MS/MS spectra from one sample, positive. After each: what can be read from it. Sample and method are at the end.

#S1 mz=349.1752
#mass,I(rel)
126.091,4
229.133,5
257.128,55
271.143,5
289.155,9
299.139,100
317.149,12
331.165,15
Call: Ion C18H25N2O5+, likely [M+H]+ of C18H24N2O5; structure open. RT 711 s.
Fragment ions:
126.091 C7H12NO+
229.133 C14H17N2O+ (C4H8O4 lost)
257.128 C15H17N2O2+ (C3H8O3 lost)
271.143 C16H19N2O2+ (C2H6O3 lost)
289.155 C16H21N2O3+ (C2H4O2 lost)
299.139 C17H19N2O3+ (CH6O2 lost)
317.149 C17H21N2O4+ (CH4O lost)
331.165 C18H23N2O4+ (H2O lost)

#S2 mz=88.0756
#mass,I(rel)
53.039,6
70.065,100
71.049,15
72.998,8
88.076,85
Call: Composition C4H10NO+; not identified further. May be an in-source fragment. RT 711 s.
Fragment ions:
53.039 C4H5+ (H2O + NH3 lost)
70.065 C4H8N+ (H2O lost)
71.049 C4H7O+ (NH3 lost)
88.076 C4H10NO+ precursor

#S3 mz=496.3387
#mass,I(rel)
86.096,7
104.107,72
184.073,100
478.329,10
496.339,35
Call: Fragments are those of a lysophosphatidylcholine. Mass fits LPC 16:0, C24H50NO7P, as [M+H]+. Branching and the place of the chain on the backbone are not determined. RT 712 s.
Fragment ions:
86.096 C5H12N+
104.107 C5H14NO+
184.073 C5H15NO4P+
478.329 C24H49NO6P+ (H2O lost)
496.339 C24H51NO7P+ precursor

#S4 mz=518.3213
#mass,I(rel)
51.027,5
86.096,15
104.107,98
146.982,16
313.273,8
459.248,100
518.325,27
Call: [M+Na]+ of LPC 16:0, C24H50NO7P; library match, given at the level the spectrum supports. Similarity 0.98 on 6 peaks. RT 714 s.
Fragment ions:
86.096 C5H12N+
104.107 C5H14NO+
146.982 C2H5NaO4P+
313.273 C19H37O3+
459.248 C21H41NaO7P+ (C3H9N lost)
518.325 C24H50NNaO7P+ precursor

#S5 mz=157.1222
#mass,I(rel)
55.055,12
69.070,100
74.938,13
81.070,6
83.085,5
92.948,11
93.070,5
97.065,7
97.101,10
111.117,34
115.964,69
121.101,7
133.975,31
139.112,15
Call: Ion C9H17O2+, likely [M+H]+ of C9H16O2; structure open. RT 714 s.
Fragment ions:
55.055 C4H7+ (C5H10O2 lost)
69.070 C5H9+ (C4H8O2 lost)
81.070 C6H9+ (C3H8O2 lost)
83.085 C6H11+ (C3H6O2 lost)
93.070 C7H9+ (C2H8O2 lost)
97.065 C6H9O+ (C3H8O lost)
97.101 C7H13+ (C2H4O2 lost)
111.117 C8H15+ (CH2O2 lost)
121.101 C9H13+ (2 H2O lost)
139.112 C9H15O+ (H2O lost)
Structure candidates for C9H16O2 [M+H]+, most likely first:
Delta-nonalactone, CCCCC1CCCC(=O)O1: 10%
Hept-trans-2-en-1-yl acetate, CCCCC=CCOC(C)=O: 7%
hex-2-en-1-yl propanoate, CCCC=CCOC(=O)CC: 4%
Allyl hexanoate, C=CCOC(=O)CCCCC: 3%
none of these: 76%

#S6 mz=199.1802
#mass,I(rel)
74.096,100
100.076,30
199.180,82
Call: Ion C11H23N2O+, likely [M+H]+ of C11H22N2O; structure open. Likely class: Organic carbonic acids and derivatives. RT 715 s.
Fragment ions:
74.096 C4H12N+ (C7H11NO lost)
100.076 C5H10NO+ (C6H13N lost)
199.180 C11H23N2O+ precursor
Structure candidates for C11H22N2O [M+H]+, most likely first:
3-cyclohexyl-1,1-diethylurea, CCN(CC)C(=O)NC1CCCCC1: 48%
none of these: 52%

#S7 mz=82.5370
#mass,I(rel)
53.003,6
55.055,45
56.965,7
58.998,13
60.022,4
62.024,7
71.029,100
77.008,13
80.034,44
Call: Unassigned. RT 712 s.

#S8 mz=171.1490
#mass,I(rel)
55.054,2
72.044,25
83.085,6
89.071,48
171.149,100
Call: Ion C9H19N2O+, likely [M+H]+ of C9H18N2O; structure open. RT 716 s.
Fragment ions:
55.054 C4H7+ (C5H12N2O lost)
72.044 C3H6NO+ (C6H13N lost)
83.085 C6H11+ (C3H8N2O lost)
89.071 C3H9N2O+ (C6H10 lost)
171.149 C9H19N2O+ precursor
Structure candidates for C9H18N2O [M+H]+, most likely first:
3-Cyclohexyl-1,1-dimethylurea, CN(C)C(=O)NC1CCCCC1: 28%
none of these: 72%

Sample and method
Organism or sample type: Homo sapiens
Treatment: omnivore diet
Extract: wet
Method: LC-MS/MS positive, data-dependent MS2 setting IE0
Material: stool
Dataset: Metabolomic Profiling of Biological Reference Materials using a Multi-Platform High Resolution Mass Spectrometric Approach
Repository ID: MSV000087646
